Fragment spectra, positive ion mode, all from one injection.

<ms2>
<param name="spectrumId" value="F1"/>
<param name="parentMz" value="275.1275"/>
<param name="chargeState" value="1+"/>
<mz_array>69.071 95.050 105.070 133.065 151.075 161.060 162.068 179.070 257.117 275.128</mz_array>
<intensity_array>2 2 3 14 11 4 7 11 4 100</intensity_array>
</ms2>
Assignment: The ion is C16H19O4+. Retention 264 s.
Peak formulas, by exact mass: m/z 275.128 C16H19O4+ precursor; m/z 257.117 C16H17O3+ loss of H2O; m/z 179.070 C10H11O3+ loss of C6H8O; m/z 162.068 C10H10O2+•; m/z 161.060 C10H9O2+ loss of C6H10O2; m/z 151.075 C9H11O2+ loss of C7H8O2; m/z 133.065 C9H9O+ loss of C7H10O3; m/z 105.070 C8H9+ loss of C8H10O4; m/z 95.050 C6H7O+ loss of C10H12O3; m/z 69.071 C5H9+

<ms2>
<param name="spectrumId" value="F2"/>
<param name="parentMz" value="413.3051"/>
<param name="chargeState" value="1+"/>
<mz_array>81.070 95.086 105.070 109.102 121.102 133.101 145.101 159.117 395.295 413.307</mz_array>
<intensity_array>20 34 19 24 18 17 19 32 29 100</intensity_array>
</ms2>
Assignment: The ion is C27H41O3+. Class: Steroids and steroid derivatives. Retention 268 s.
Peak formulas, by exact mass: m/z 413.307 C27H41O3+ precursor; m/z 395.295 C27H39O2+ loss of H2O; m/z 159.117 C12H15+; m/z 145.101 C11H13+; m/z 133.101 C10H13+; m/z 121.102 C9H13+; m/z 109.102 C8H13+; m/z 105.070 C8H9+; m/z 95.086 C7H11+; m/z 81.070 C6H9+

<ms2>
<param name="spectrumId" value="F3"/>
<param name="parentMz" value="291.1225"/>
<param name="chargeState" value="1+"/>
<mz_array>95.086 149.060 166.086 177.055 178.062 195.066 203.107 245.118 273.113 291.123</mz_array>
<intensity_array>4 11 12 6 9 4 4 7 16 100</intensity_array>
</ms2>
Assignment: The ion is C16H19O5+. Retention 269 s.
Peak formulas, by exact mass: m/z 291.123 C16H19O5+ precursor; m/z 273.113 C16H17O4+ loss of H2O; m/z 245.118 C15H17O3+ loss of CH2O2; m/z 203.107 C13H15O2+ loss of C3H4O3; m/z 195.066 C10H11O4+ loss of C6H8O; m/z 178.062 C10H10O3+•; m/z 177.055 C10H9O3+ loss of C6H10O2; m/z 149.060 C9H9O2+ loss of C7H10O3; m/z 95.086 C7H11+ loss of C9H8O5

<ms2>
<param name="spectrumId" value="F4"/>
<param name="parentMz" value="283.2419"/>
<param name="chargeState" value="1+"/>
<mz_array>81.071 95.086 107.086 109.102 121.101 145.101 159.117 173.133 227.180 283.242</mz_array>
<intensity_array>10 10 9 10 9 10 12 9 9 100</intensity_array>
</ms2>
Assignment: The ion is C21H31+. Retention 269 s.
Peak formulas, by exact mass: m/z 283.242 C21H31+ precursor; m/z 227.180 C17H23+ loss of C4H8; m/z 173.133 C13H17+ loss of C8H14; m/z 159.117 C12H15+ loss of C9H16; m/z 145.101 C11H13+ loss of C10H18; m/z 121.101 C9H13+ loss of C12H18; m/z 109.102 C8H13+ loss of C13H18; m/z 107.086 C8H11+ loss of C13H20; m/z 95.086 C7H11+ loss of C14H20; m/z 81.071 C6H9+

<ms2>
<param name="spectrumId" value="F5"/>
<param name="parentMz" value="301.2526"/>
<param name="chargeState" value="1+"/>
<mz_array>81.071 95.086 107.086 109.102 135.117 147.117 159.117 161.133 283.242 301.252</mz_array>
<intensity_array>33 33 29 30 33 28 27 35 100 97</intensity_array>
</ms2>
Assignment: The ion is C21H33O+. Retention 269 s.
Peak formulas, by exact mass: m/z 301.252 C21H33O+ precursor; m/z 283.242 C21H31+ loss of H2O; m/z 161.133 C12H17+ loss of C9H16O; m/z 159.117 C12H15+ loss of C9H18O; m/z 147.117 C11H15+ loss of C10H18O; m/z 135.117 C10H15+ loss of C11H18O; m/z 109.102 C8H13+ loss of C13H20O; m/z 107.086 C8H11+ loss of C13H22O; m/z 95.086 C7H11+; m/z 81.071 C6H9+

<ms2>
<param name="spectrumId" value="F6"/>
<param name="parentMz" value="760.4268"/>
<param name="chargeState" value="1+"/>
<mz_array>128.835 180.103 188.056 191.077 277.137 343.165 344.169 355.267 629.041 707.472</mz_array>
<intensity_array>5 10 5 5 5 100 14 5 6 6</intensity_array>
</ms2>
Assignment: No confident match or formula. Retention 270 s.

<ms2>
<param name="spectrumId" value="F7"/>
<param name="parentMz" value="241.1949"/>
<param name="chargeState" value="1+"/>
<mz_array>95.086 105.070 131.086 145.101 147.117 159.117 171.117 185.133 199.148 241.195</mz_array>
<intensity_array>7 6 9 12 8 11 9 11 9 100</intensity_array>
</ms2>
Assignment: The ion is C18H25+. Retention 271 s.
Peak formulas, by exact mass: m/z 241.195 C18H25+ precursor; m/z 199.148 C15H19+ loss of C3H6; m/z 185.133 C14H17+ loss of C4H8; m/z 171.117 C13H15+ loss of C5H10; m/z 159.117 C12H15+ loss of C6H10; m/z 147.117 C11H15+ loss of C7H10; m/z 145.101 C11H13+ loss of C7H12; m/z 131.086 C10H11+ loss of C8H14; m/z 105.070 C8H9+ loss of C10H16; m/z 95.086 C7H11+ loss of C11H14

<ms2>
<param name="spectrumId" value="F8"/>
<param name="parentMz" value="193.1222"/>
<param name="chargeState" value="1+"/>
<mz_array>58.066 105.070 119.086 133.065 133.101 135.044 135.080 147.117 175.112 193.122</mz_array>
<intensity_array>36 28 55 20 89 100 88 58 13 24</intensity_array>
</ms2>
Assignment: The ion is C12H17O2+. Retention 272 s.
Peak formulas, by exact mass: m/z 193.122 C12H17O2+ precursor; m/z 175.112 C12H15O+ loss of H2O; m/z 147.117 C11H15+ loss of CH2O2; m/z 135.080 C9H11O+ loss of C3H6O; m/z 135.044 C8H7O2+ loss of C4H10; m/z 133.101 C10H13+ loss of C2H4O2; m/z 133.065 C9H9O+ loss of C3H8O; m/z 119.086 C9H11+ loss of C3H6O2; m/z 105.070 C8H9+ loss of C4H8O2
Chance of each structure for C12H16O2 [M+H]+: CC(=O)OC1CC2CC1C1CC=CC21, p=11%; C=C(C)C1C=CC2(C)OC(=O)CC2C1, p=6%; something else, p=83%

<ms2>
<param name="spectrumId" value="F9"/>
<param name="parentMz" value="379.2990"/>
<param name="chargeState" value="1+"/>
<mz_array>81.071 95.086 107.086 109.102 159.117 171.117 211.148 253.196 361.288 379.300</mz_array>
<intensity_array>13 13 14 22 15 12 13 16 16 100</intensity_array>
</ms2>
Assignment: The ion is C27H39O+. Class: Steroids and steroid derivatives. Retention 272 s.
Peak formulas, by exact mass: m/z 379.300 C27H39O+ precursor; m/z 361.288 C27H37+ loss of H2O; m/z 253.196 C19H25+ loss of C8H14O; m/z 211.148 C16H19+ loss of C11H20O; m/z 171.117 C13H15+; m/z 159.117 C12H15+; m/z 109.102 C8H13+; m/z 107.086 C8H11+; m/z 95.086 C7H11+; m/z 81.071 C6H9+

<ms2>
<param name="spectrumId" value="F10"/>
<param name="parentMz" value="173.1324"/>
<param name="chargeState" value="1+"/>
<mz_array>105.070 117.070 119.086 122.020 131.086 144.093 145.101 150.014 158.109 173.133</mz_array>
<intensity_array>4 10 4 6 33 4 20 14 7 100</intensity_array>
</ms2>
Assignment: The ion is C13H17+. Retention 273 s.
Peak formulas, by exact mass: m/z 173.133 C13H17+ precursor; m/z 158.109 C12H14+•; m/z 145.101 C11H13+ loss of C2H4; m/z 144.093 C11H12+•; m/z 131.086 C10H11+ loss of C3H6; m/z 119.086 C9H11+ loss of C4H6; m/z 117.070 C9H9+ loss of C4H8; m/z 105.070 C8H9+ loss of C5H8
Chance of each structure: 4,6,7-trimethyl-1,2,3,4-tetrahydronaphthalen-1-ol, Cc1cc2c(cc1C)C(O)CCC2C as [M+H-H2O]+, p=10%; 2,2,4,7-tetramethyl-1,3-dihydroinden-1-ol, Cc1ccc(C)c2c1CC(C)(C)C2O as [M+H-H2O]+, p=4%; 1,1,6-Trimethyl-1,2-dihydronaphthalene, Cc1ccc2c(c1)C=CCC2(C)C as [M+H]+, p=3%; something else, p=83%

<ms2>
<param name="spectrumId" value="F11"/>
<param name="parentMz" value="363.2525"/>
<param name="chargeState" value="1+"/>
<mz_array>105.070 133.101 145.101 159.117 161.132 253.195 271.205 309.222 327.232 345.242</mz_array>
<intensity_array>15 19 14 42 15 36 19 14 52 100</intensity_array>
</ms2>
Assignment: Level 3: related to the [M+H]+ ion of Digitoxigenin, CC12CCC(O)CC1CCC1C2CCC2(C)C(C3=CC(=O)OC3)CCC12O, with -C (-12.0000 Da). Ion C22H35O4+, neutral C22H34O4. Treat the relationship as a lead only. Retention 274 s.
Peak formulas, by exact mass: m/z 345.242 C22H33O3+ loss of H2O; m/z 327.232 C22H31O2+ loss of 2 H2O; m/z 309.222 C22H29O+ loss of 3 H2O; m/z 161.132 C12H17+; m/z 159.117 C12H15+; m/z 145.101 C11H13+; m/z 133.101 C10H13+; m/z 105.070 C8H9+

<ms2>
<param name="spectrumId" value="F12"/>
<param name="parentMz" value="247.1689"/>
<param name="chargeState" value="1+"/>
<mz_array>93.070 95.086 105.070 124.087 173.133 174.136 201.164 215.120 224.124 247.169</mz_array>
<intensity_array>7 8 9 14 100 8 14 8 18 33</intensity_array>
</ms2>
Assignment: The ion is C16H23O2+. Retention 274 s.
Peak formulas, by exact mass: m/z 247.169 C16H23O2+ precursor; m/z 201.164 C15H21+ loss of CH2O2; m/z 173.133 C13H17+ loss of C3H6O2; m/z 105.070 C8H9+ loss of C8H14O2; m/z 95.086 C7H11+ loss of C9H12O2; m/z 93.070 C7H9+ loss of C9H14O2

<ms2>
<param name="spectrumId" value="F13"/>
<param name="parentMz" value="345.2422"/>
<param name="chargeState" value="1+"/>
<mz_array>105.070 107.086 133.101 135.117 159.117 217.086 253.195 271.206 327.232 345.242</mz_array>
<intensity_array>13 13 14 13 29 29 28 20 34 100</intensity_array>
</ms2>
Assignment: The ion is C22H33O3+. Retention 274 s.
Peak formulas, by exact mass: m/z 345.242 C22H33O3+ precursor; m/z 327.232 C22H31O2+ loss of H2O; m/z 271.206 C19H27O+ loss of C3H6O2; m/z 253.195 C19H25+ loss of C3H8O3; m/z 217.086 C13H13O3+ loss of C9H20; m/z 159.117 C12H15+ loss of C10H18O3; m/z 135.117 C10H15+; m/z 133.101 C10H13+; m/z 107.086 C8H11+; m/z 105.070 C8H9+

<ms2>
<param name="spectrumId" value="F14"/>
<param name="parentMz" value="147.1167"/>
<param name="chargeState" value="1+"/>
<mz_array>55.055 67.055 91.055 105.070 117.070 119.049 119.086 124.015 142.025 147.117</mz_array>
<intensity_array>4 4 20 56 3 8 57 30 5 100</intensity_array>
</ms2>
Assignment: The ion is C11H15+. Retention 275 s.
Peak formulas, by exact mass: m/z 147.117 C11H15+ precursor; m/z 119.086 C9H11+ loss of C2H4; m/z 117.070 C9H9+ loss of C2H6; m/z 105.070 C8H9+ loss of C3H6; m/z 91.055 C7H7+ loss of C4H8; m/z 67.055 C5H7+ loss of C6H8; m/z 55.055 C4H7+ loss of C7H8

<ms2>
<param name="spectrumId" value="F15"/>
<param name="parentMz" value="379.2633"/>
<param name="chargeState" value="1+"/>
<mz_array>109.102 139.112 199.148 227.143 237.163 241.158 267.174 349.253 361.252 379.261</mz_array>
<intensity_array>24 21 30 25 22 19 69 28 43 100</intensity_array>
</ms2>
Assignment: Unknown. Retention 275 s.

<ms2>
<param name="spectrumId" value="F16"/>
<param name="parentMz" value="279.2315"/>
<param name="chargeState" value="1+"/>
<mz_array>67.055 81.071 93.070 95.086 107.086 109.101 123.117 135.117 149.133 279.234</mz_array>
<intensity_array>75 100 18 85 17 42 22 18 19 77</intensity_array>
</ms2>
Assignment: The ion is C18H31O2+. Class: Fatty Acyls. Retention 275 s.
Peak formulas, by exact mass: m/z 279.234 C18H31O2+ precursor; m/z 149.133 C11H17+ loss of C7H14O2; m/z 135.117 C10H15+ loss of C8H16O2; m/z 123.117 C9H15+ loss of C9H16O2; m/z 109.101 C8H13+ loss of C10H18O2; m/z 107.086 C8H11+ loss of C10H20O2; m/z 95.086 C7H11+ loss of C11H20O2; m/z 93.070 C7H9+ loss of C11H22O2; m/z 81.071 C6H9+ loss of C12H22O2; m/z 67.055 C5H7+

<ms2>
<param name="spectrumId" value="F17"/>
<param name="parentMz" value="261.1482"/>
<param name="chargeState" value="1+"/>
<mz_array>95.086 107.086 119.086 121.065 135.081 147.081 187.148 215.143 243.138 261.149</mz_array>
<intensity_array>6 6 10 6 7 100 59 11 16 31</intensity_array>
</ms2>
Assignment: The ion is C16H21O3+. Retention 275 s.
Peak formulas, by exact mass: m/z 261.149 C16H21O3+ precursor; m/z 243.138 C16H19O2+ loss of H2O; m/z 215.143 C15H19O+ loss of CH2O2; m/z 187.148 C14H19+ loss of C2H2O3; m/z 147.081 C10H11O+ loss of C6H10O2; m/z 135.081 C9H11O+ loss of C7H10O2; m/z 121.065 C8H9O+ loss of C8H12O2; m/z 119.086 C9H11+ loss of C7H10O3; m/z 107.086 C8H11+ loss of C8H10O3; m/z 95.086 C7H11+ loss of C9H10O3

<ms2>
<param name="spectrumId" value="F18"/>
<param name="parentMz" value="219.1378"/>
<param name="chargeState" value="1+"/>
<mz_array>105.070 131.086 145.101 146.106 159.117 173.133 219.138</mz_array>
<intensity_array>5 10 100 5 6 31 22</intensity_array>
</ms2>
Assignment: The ion is C14H19O2+. Retention 276 s.
Peak formulas, by exact mass: m/z 219.138 C14H19O2+ precursor; m/z 173.133 C13H17+ loss of CH2O2; m/z 159.117 C12H15+ loss of C2H4O2; m/z 145.101 C11H13+ loss of C3H6O2; m/z 131.086 C10H11+ loss of C4H8O2; m/z 105.070 C8H9+ loss of C6H10O2

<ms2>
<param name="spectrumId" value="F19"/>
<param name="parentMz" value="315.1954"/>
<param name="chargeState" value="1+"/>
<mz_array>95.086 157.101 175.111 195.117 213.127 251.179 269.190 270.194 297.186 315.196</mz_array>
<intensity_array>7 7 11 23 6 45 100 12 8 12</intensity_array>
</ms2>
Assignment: The ion is C20H27O3+. Retention 277 s.
Peak formulas, by exact mass: m/z 315.196 C20H27O3+ precursor; m/z 297.186 C20H25O2+ loss of H2O; m/z 269.190 C19H25O+ loss of CH2O2; m/z 251.179 C19H23+ loss of CH2O2 + H2O; m/z 213.127 C15H17O+ loss of C5H10O2; m/z 195.117 C15H15+ loss of C5H12O3; m/z 175.111 C12H15O+ loss of C8H12O2; m/z 157.101 C12H13+ loss of C8H14O3; m/z 95.086 C7H11+

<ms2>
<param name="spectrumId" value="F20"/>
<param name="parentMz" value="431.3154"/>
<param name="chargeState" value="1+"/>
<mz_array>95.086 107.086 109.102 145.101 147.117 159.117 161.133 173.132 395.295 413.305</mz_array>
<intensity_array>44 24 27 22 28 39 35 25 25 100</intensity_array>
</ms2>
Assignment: The ion is C27H43O4+. Retention 277 s.
Peak formulas, by exact mass: m/z 413.305 C27H41O3+ loss of H2O; m/z 395.295 C27H39O2+ loss of 2 H2O; m/z 173.132 C13H17+; m/z 161.133 C12H17+; m/z 159.117 C12H15+; m/z 147.117 C11H15+; m/z 145.101 C11H13+; m/z 109.102 C8H13+; m/z 107.086 C8H11+; m/z 95.086 C7H11+

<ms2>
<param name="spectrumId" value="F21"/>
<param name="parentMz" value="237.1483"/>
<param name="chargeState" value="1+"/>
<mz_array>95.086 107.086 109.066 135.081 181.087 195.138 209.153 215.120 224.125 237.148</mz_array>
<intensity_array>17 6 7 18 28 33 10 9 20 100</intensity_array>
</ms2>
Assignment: The ion is C14H21O3+. Retention 280 s.
Peak formulas, by exact mass: m/z 237.148 C14H21O3+ precursor; m/z 195.138 C12H19O2+ loss of C2H2O; m/z 181.087 C10H13O3+ loss of C4H8; m/z 135.081 C9H11O+ loss of C5H10O2; m/z 109.066 C7H9O+ loss of C7H12O2; m/z 107.086 C8H11+ loss of C6H10O3; m/z 95.086 C7H11+ loss of C7H10O3

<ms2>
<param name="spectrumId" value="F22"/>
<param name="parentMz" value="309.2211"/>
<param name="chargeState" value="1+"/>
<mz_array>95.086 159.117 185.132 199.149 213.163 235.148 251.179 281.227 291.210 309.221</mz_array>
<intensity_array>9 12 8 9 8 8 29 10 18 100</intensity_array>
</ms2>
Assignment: The ion is C22H29O+. Retention 282 s.
Peak formulas, by exact mass: m/z 309.221 C22H29O+ precursor; m/z 281.227 C21H29+ loss of CO; m/z 251.179 C19H23+ loss of C3H6O; m/z 235.148 C18H19+ loss of C4H10O; m/z 199.149 C15H19+ loss of C7H10O; m/z 185.132 C14H17+ loss of C8H12O; m/z 159.117 C12H15+ loss of C10H14O; m/z 95.086 C7H11+

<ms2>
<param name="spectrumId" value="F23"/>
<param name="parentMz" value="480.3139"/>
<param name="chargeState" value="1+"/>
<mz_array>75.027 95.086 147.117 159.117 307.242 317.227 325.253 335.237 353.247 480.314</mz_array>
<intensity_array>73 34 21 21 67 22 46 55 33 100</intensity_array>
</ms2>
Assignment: The ion is C27H46NO4S+. Retention 284 s.
Peak formulas, by exact mass: m/z 480.314 C27H46NO4S+ precursor; m/z 353.247 C24H33O2+ loss of C3H13NO2S; m/z 335.237 C24H31O+ loss of C3H15NO3S; m/z 325.253 C23H33O+ loss of C4H13NO3S; m/z 317.227 C24H29+ loss of C3H17NO4S; m/z 159.117 C12H15+; m/z 147.117 C11H15+; m/z 95.086 C7H11+; m/z 75.027 C3H7S+

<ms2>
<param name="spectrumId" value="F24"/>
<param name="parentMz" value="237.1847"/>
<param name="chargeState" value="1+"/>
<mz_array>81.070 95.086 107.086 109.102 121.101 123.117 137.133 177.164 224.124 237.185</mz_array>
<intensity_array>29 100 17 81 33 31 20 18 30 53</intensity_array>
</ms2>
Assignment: The ion is C15H25O2+. Retention 284 s.
Peak formulas, by exact mass: m/z 237.185 C15H25O2+ precursor; m/z 177.164 C13H21+ loss of C2H4O2; m/z 137.133 C10H17+ loss of C5H8O2; m/z 123.117 C9H15+ loss of C6H10O2; m/z 121.101 C9H13+ loss of C6H12O2; m/z 109.102 C8H13+ loss of C7H12O2; m/z 107.086 C8H11+ loss of C7H14O2; m/z 95.086 C7H11+ loss of C8H14O2; m/z 81.070 C6H9+ loss of C9H16O2

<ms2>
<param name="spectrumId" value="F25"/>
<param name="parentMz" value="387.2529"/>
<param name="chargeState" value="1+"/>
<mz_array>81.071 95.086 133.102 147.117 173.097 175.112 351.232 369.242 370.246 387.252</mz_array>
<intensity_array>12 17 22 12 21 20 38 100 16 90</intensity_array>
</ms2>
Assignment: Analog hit: Muricholic acid | CC(CCC(=O)O)C1CCC2C3C(O)C(O)C4CC(O)CCC4(C)C3CCC12C | [M+H-2H2O]+ | delta +13.9793 | +O -H2. Ion formula C24H35O4+. The formula is firmer than the structure. Retention 286 s.
Peak formulas, by exact mass: m/z 387.252 C24H35O4+ precursor; m/z 369.242 C24H33O3+ loss of H2O; m/z 351.232 C24H31O2+ loss of 2 H2O; m/z 175.112 C12H15O+; m/z 173.097 C12H13O+; m/z 147.117 C11H15+; m/z 133.102 C10H13+; m/z 95.086 C7H11+; m/z 81.071 C6H9+

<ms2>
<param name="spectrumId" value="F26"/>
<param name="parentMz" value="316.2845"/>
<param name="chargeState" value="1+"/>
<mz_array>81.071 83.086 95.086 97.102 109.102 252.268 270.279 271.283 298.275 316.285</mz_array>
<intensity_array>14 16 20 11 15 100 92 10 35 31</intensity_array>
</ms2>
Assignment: Likely formula C18H37NO3 ([M+H]+, ion C18H38NO3+). Retention 286 s.
Peak formulas, by exact mass: m/z 316.285 C18H38NO3+ precursor; m/z 298.275 C18H36NO2+ loss of H2O; m/z 270.279 C17H36NO+ loss of CH2O2; m/z 252.268 C17H34N+ loss of CH2O2 + H2O; m/z 109.102 C8H13+; m/z 97.102 C7H13+; m/z 95.086 C7H11+; m/z 83.086 C6H11+; m/z 81.071 C6H9+
Chance of each structure for C18H37NO3 [M+H]+: 2-amino-3-hydroxyoctadecanoic acid, CCCCCCCCCCCCCCCC(O)C(N)C(=O)O, p=30%; 2-amino-18-hydroxyoctadecanoic acid, NC(CCCCCCCCCCCCCCCCO)C(=O)O, p=11%; 2-amino-12-hydroxyoctadecanoic acid, CCCCCCC(O)CCCCCCCCCC(N)C(=O)O, p=6%; something else, p=53%

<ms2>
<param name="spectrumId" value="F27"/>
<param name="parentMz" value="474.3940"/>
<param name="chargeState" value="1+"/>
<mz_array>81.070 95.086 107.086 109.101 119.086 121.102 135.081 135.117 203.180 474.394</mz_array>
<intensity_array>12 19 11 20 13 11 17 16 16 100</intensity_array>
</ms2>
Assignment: The ion is C30H52NO3+. Retention 288 s.
Peak formulas, by exact mass: m/z 474.394 C30H52NO3+ precursor; m/z 203.180 C15H23+; m/z 135.117 C10H15+; m/z 135.081 C9H11O+; m/z 121.102 C9H13+; m/z 119.086 C9H11+; m/z 109.101 C8H13+; m/z 107.086 C8H11+; m/z 95.086 C7H11+; m/z 81.070 C6H9+

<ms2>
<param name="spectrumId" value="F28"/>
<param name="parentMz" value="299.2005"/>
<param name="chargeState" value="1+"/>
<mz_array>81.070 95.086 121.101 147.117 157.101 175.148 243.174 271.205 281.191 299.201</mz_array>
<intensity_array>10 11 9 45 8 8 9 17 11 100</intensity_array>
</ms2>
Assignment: The ion is C20H27O2+. Retention 289 s.
Peak formulas, by exact mass: m/z 299.201 C20H27O2+ precursor; m/z 281.191 C20H25O+ loss of H2O; m/z 243.174 C17H23O+ loss of C3H4O; m/z 157.101 C12H13+ loss of C8H14O2; m/z 147.117 C11H15+ loss of C9H12O2; m/z 121.101 C9H13+ loss of C11H14O2; m/z 95.086 C7H11+; m/z 81.070 C6H9+

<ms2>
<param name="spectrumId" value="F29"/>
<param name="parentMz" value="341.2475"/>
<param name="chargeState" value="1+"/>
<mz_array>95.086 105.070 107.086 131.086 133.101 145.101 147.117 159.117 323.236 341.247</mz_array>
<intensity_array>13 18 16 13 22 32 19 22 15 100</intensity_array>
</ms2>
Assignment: Likely formula C23H36O4 ([M+H-2H2O]+, ion C23H33O2+). Retention 290 s.
Peak formulas, by exact mass: m/z 341.247 C23H33O2+ precursor; m/z 159.117 C12H15+ loss of C11H18O2; m/z 147.117 C11H15+ loss of C12H18O2; m/z 145.101 C11H13+ loss of C12H20O2; m/z 133.101 C10H13+; m/z 131.086 C10H11+; m/z 107.086 C8H11+; m/z 105.070 C8H9+; m/z 95.086 C7H11+
Chance of each structure for C23H36O4 [M+H-2H2O]+: CC(CC(=O)O)C1CCC2C3C=CC4CC(O)CCC4(C)C3CC(O)C12C, p=8%; CC(CC(=O)O)C1C=CC2C3C(O)CC4CC(O)CCC4(C)C3CCC12C (in silico), p=3%; something else, p=89%

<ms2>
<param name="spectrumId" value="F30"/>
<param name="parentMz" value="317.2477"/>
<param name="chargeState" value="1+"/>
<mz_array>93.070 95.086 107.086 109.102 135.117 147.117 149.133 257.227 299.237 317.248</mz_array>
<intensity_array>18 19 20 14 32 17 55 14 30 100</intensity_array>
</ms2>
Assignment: The ion is C21H33O2+. Retention 294 s.
Peak formulas, by exact mass: m/z 317.248 C21H33O2+ precursor; m/z 299.237 C21H31O+ loss of H2O; m/z 257.227 C19H29+ loss of C2H4O2; m/z 149.133 C11H17+ loss of C10H16O2; m/z 147.117 C11H15+ loss of C10H18O2; m/z 135.117 C10H15+ loss of C11H18O2; m/z 109.102 C8H13+; m/z 107.086 C8H11+; m/z 95.086 C7H11+; m/z 93.070 C7H9+

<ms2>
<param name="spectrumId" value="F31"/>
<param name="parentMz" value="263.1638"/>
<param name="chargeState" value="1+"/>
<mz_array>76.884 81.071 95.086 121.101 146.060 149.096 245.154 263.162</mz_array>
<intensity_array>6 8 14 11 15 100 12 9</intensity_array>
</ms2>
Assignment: The ion is C16H23O3+. Retention 297 s.
Peak formulas, by exact mass: m/z 263.162 C16H23O3+ precursor; m/z 245.154 C16H21O2+ loss of H2O; m/z 149.096 C10H13O+ loss of C6H10O2; m/z 121.101 C9H13+ loss of C7H10O3; m/z 95.086 C7H11+ loss of C9H12O3; m/z 81.071 C6H9+ loss of C10H14O3

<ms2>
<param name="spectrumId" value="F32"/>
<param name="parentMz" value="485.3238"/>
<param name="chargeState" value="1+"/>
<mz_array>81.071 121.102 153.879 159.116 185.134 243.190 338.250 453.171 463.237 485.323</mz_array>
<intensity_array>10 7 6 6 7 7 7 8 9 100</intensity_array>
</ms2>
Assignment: No confident match or formula. Retention 298 s.

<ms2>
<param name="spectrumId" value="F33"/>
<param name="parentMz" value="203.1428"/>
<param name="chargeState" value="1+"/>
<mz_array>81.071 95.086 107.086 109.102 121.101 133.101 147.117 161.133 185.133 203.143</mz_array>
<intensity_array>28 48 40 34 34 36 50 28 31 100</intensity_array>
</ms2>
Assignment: The ion is C14H19O+. Retention 299 s.
Peak formulas, by exact mass: m/z 203.143 C14H19O+ precursor; m/z 185.133 C14H17+ loss of H2O; m/z 161.133 C12H17+ loss of C2H2O; m/z 147.117 C11H15+ loss of C3H4O; m/z 133.101 C10H13+ loss of C4H6O; m/z 121.101 C9H13+ loss of C5H6O; m/z 109.102 C8H13+ loss of C6H6O; m/z 107.086 C8H11+ loss of C6H8O; m/z 95.086 C7H11+ loss of C7H8O; m/z 81.071 C6H9+ loss of C8H10O

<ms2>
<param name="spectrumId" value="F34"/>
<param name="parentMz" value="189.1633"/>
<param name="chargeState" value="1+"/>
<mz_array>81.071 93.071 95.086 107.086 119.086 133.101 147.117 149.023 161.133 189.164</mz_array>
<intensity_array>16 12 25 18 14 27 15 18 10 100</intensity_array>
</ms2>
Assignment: The ion is C14H21+. Retention 299 s.
Peak formulas, by exact mass: m/z 189.164 C14H21+ precursor; m/z 161.133 C12H17+ loss of C2H4; m/z 147.117 C11H15+ loss of C3H6; m/z 133.101 C10H13+ loss of C4H8; m/z 119.086 C9H11+ loss of C5H10; m/z 107.086 C8H11+ loss of C6H10; m/z 95.086 C7H11+ loss of C7H10; m/z 93.071 C7H9+ loss of C7H12; m/z 81.071 C6H9+ loss of C8H12

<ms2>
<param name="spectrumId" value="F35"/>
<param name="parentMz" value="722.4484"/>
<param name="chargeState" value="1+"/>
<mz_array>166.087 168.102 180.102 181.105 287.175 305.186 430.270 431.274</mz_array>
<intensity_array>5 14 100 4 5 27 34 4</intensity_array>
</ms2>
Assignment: Not annotated. Retention 300 s.

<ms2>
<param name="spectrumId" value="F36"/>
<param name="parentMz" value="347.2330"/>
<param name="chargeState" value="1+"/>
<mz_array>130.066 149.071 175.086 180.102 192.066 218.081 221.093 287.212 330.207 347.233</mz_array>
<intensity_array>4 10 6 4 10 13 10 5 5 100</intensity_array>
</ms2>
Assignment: Likely formula C20H30N2O3 ([M+H]+, ion C20H31N2O3+). Retention 301 s.
Peak formulas, by exact mass: m/z 347.233 C20H31N2O3+ precursor; m/z 330.207 C20H28NO3+ loss of NH3; m/z 287.212 C18H27N2O+ loss of C2H4O2; m/z 221.093 C11H13N2O3+ loss of C9H18; m/z 218.081 C12H12NO3+ loss of C8H19N; m/z 192.066 C10H10NO3+ loss of C10H21N; m/z 180.102 C10H14NO2+ loss of C10H17NO; m/z 175.086 C10H11N2O+ loss of C10H20O2; m/z 149.071 C8H9N2O+ loss of C12H22O2; m/z 130.066 C9H8N+

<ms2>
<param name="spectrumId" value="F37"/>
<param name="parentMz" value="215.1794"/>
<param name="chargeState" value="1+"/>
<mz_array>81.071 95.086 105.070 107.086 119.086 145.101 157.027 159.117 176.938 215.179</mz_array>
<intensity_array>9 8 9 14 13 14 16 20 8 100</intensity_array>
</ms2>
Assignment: The ion is C16H23+. Retention 303 s.
Peak formulas, by exact mass: m/z 215.179 C16H23+ precursor; m/z 159.117 C12H15+ loss of C4H8; m/z 145.101 C11H13+ loss of C5H10; m/z 119.086 C9H11+ loss of C7H12; m/z 107.086 C8H11+ loss of C8H12; m/z 105.070 C8H9+ loss of C8H14; m/z 95.086 C7H11+ loss of C9H12; m/z 81.071 C6H9+ loss of C10H14

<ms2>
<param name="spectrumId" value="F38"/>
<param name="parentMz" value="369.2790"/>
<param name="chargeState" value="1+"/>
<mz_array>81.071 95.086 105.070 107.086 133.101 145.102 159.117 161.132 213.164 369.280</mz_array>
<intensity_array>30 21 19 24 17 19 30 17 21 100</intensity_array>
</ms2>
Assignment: The ion is C25H37O2+. Retention 303 s.
Peak formulas, by exact mass: m/z 369.280 C25H37O2+ precursor; m/z 213.164 C16H21+ loss of C9H16O2; m/z 161.132 C12H17+; m/z 159.117 C12H15+; m/z 145.102 C11H13+; m/z 133.101 C10H13+; m/z 107.086 C8H11+; m/z 105.070 C8H9+; m/z 95.086 C7H11+; m/z 81.071 C6H9+

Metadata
Sample origin: Rattus norvegicus
Instrument: Q Exactive
Preparation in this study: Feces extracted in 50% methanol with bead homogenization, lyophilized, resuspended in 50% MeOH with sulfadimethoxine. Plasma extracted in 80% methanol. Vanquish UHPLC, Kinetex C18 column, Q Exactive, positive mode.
Sample metadata: time: time point 3; method: C18 reverse phase, positive mode, Q Exactive; strain: Sprague Dawley; extract: methanol-water methanol-water (1:1); treatment: prebiotic diet (GOS and polydextrose); sleep: sleep deprivation; material: feces; latitude and longitude as deposited: 42.06 N, 87.67 W
Dataset: ONR Primary - Stool and Plasma
